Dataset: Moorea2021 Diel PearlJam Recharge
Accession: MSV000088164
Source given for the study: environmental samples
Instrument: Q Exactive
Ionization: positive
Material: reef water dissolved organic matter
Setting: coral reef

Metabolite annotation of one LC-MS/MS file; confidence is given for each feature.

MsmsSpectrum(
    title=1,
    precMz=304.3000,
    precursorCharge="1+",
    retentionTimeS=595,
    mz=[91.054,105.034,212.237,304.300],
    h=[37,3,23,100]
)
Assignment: [M]+ of C21H38N: Benzododecinium, CCCCCCCCCCCC[N+](C)(C)Cc1ccccc1, or an isomer much like it. Class: Benzene and substituted derivatives. Confidence 0.97.
Assigned peaks: 91.054 C7H7+ | 212.237 C14H30N+ | 304.300 C21H38N+ precursor
Possible structures for C21H38N [M]+ (probability): Benzododecinium, CCCCCCCCCCCC[N+](C)(C)Cc1ccccc1: 97% | none of these: 3%

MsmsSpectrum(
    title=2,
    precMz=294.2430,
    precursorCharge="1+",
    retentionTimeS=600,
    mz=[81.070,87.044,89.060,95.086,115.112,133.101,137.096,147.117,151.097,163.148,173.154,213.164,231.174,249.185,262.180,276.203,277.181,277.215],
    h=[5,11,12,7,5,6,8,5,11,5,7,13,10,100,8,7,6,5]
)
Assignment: The ion is C18H32NO2+. Confidence 1.00.
Assigned peaks: 81.070 C6H9+ | 87.044 C4H7O2+ | 95.086 C7H11+ | 115.112 C7H15O+ | 133.101 C10H13+ | 137.096 C9H13O+ | 147.117 C11H15+ | 163.148 C12H19+ | 173.154 C10H21O2+ | 213.164 C16H21+ | 231.174 C16H23O+ | 249.185 C16H25O2+

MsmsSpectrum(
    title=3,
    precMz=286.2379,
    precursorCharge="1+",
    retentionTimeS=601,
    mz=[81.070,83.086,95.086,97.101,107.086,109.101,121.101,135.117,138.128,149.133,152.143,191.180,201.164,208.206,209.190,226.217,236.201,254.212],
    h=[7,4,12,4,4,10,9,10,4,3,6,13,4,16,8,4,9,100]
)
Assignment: The ion is C16H32NO3+. Confidence 1.00.
Assigned peaks: 81.070 C6H9+ | 83.086 C6H11+ | 95.086 C7H11+ | 109.101 C8H13+ | 121.101 C9H13+ | 135.117 C10H15+ | 138.128 C9H16N+ | 152.143 C10H18N+ | 191.180 C14H23+ | 208.206 C14H26N+ | 209.190 C14H25O+ | 236.201 C15H26NO+ | 254.212 C15H28NO2+

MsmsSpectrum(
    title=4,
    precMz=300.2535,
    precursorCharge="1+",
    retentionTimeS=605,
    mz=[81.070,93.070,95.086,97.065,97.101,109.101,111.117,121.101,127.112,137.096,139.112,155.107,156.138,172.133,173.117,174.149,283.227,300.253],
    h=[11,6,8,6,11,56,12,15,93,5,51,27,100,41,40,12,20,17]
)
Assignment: The ion is C17H34NO3+. Confidence 0.99.
Assigned peaks: 81.070 C6H9+ | 93.070 C7H9+ | 95.086 C7H11+ | 97.065 C6H9O+ | 97.101 C7H13+ | 109.101 C8H13+ | 111.117 C8H15+ | 121.101 C9H13+ | 127.112 C8H15O+ | 137.096 C9H13O+ | 139.112 C9H15O+ | 155.107 C9H15O2+ | 156.138 C9H18NO+ | 172.133 C9H18NO2+ | 173.117 C9H17O3+ | 174.149 C9H20NO2+ | 283.227 C17H31O3+ | 300.253 C17H34NO3+ precursor

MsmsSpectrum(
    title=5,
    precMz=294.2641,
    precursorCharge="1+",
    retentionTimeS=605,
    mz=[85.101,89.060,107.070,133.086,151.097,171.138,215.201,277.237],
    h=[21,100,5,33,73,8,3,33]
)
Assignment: Likely formula C15H32O4 ([M+NH4]+, ion C15H36NO4+). Class: Organooxygen compounds. Confidence 0.99.
Assigned peaks: 85.101 C6H13+ | 107.070 C4H11O3+ | 151.097 C6H15O4+ | 277.237 C15H33O4+
Possible structures for C15H32O4 [M+NH4]+ (probability): 2-[2-(2-nonoxyethoxy)ethoxy]ethanol, CCCCCCCCCOCCOCCOCCO: 45% | 2-[2-[2-(7-methyloctoxy)ethoxy]ethoxy]ethanol, CC(C)CCCCCCOCCOCCOCCO: 4% | none of these: 51%

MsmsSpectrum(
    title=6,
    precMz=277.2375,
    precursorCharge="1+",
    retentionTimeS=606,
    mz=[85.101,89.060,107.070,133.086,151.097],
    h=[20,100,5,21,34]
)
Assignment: The ion is C15H33O4+. Class: Organooxygen compounds. Confidence 1.00.
Assigned peaks: 85.101 C6H13+ | 107.070 C4H11O3+ | 151.097 C6H15O4+

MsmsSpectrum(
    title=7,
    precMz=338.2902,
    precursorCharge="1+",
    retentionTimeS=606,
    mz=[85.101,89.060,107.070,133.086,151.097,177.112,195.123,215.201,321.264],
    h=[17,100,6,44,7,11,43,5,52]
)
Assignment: Likely formula C17H36O5 ([M+NH4]+, ion C17H40NO5+). Class: Organooxygen compounds. Confidence 1.00.
Assigned peaks: 85.101 C6H13+ | 107.070 C4H11O3+ | 151.097 C6H15O4+ | 195.123 C8H19O5+ | 321.264 C17H37O5+
Possible structures for C17H36O5 [M+NH4]+ (probability): 2-[2-[2-(2-nonoxyethoxy)ethoxy]ethoxy]ethanol, CCCCCCCCCOCCOCCOCCOCCO: 34% | 2-[2-[2-[2-(7-methyloctoxy)ethoxy]ethoxy]ethoxy]ethanol, CC(C)CCCCCCOCCOCCOCCOCCO: 6% | none of these: 60%

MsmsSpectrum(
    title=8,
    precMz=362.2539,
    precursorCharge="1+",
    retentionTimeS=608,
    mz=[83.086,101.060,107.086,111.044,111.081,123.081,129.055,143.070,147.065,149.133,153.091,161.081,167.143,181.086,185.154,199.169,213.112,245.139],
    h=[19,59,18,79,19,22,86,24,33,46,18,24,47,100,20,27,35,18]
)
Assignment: Likely formula C18H32O6 ([M+NH4]+, ion C18H36NO6+). Confidence 0.96.
Assigned peaks: 83.086 C6H11+ | 101.060 C5H9O2+ | 107.086 C8H11+ | 111.044 C6H7O2+ | 111.081 C7H11O+ | 123.081 C8H11O+ | 129.055 C6H9O3+ | 143.070 C7H11O3+ | 147.065 C6H11O4+ | 149.133 C11H17+ | 153.091 C9H13O2+ | 161.081 C7H13O4+ | 167.143 C11H19O+ | 181.086 C10H13O3+ | 185.154 C11H21O2+ | 199.169 C12H23O2+ | 245.139 C12H21O5+

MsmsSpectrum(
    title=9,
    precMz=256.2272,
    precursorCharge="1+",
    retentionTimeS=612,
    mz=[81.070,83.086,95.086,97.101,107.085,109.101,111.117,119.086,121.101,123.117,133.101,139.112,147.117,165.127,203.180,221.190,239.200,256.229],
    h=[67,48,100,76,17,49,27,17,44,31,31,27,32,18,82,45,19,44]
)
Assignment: The ion is C15H30NO2+. Confidence 0.99.
Assigned peaks: 81.070 C6H9+ | 83.086 C6H11+ | 95.086 C7H11+ | 97.101 C7H13+ | 107.085 C8H11+ | 109.101 C8H13+ | 111.117 C8H15+ | 119.086 C9H11+ | 121.101 C9H13+ | 123.117 C9H15+ | 133.101 C10H13+ | 139.112 C9H15O+ | 203.180 C15H23+ | 221.190 C15H25O+ | 239.200 C15H27O2+ | 256.229 C15H30NO2+ precursor

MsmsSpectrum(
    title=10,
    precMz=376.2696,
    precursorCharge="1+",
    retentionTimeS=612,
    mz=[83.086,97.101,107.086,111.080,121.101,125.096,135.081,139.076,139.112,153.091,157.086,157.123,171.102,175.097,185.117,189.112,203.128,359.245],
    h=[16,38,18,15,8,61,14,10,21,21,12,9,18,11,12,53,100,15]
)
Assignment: Likely formula C19H34O6 ([M+NH4]+, ion C19H38NO6+). Confidence 0.87.
Assigned peaks: 83.086 C6H11+ | 97.101 C7H13+ | 107.086 C8H11+ | 111.080 C7H11O+ | 121.101 C9H13+ | 125.096 C8H13O+ | 135.081 C9H11O+ | 139.076 C8H11O2+ | 139.112 C9H15O+ | 153.091 C9H13O2+ | 157.086 C8H13O3+ | 157.123 C9H17O2+ | 171.102 C9H15O3+ | 175.097 C8H15O4+ | 185.117 C10H17O3+ | 189.112 C9H17O4+ | 203.128 C10H19O4+

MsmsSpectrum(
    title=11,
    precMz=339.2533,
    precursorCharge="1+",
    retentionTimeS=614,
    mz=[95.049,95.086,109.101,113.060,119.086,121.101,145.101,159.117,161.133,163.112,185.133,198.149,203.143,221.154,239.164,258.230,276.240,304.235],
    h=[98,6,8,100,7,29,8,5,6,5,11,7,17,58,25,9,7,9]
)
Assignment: Likely formula C20H34O4 ([M+H]+, ion C20H35O4+). Confidence 0.87.
Assigned peaks: 95.049 C6H7O+ | 95.086 C7H11+ | 109.101 C8H13+ | 113.060 C6H9O2+ | 119.086 C9H11+ | 121.101 C9H13+ | 145.101 C11H13+ | 159.117 C12H15+ | 161.133 C12H17+ | 163.112 C11H15O+ | 185.133 C14H17+ | 221.154 C14H21O2+ | 239.164 C14H23O3+

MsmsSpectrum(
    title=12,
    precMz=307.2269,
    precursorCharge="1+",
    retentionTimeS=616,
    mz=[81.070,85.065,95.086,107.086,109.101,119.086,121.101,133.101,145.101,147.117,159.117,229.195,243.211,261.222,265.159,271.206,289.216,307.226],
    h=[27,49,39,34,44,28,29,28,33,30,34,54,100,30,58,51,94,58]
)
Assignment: The ion is C19H31O3+. Confidence 1.00.
Assigned peaks: 81.070 C6H9+ | 85.065 C5H9O+ | 95.086 C7H11+ | 107.086 C8H11+ | 109.101 C8H13+ | 119.086 C9H11+ | 121.101 C9H13+ | 133.101 C10H13+ | 145.101 C11H13+ | 147.117 C11H15+ | 159.117 C12H15+ | 229.195 C17H25+ | 243.211 C18H27+ | 261.222 C18H29O+ | 271.206 C19H27O+ | 289.216 C19H29O2+ | 307.226 C19H31O3+ precursor
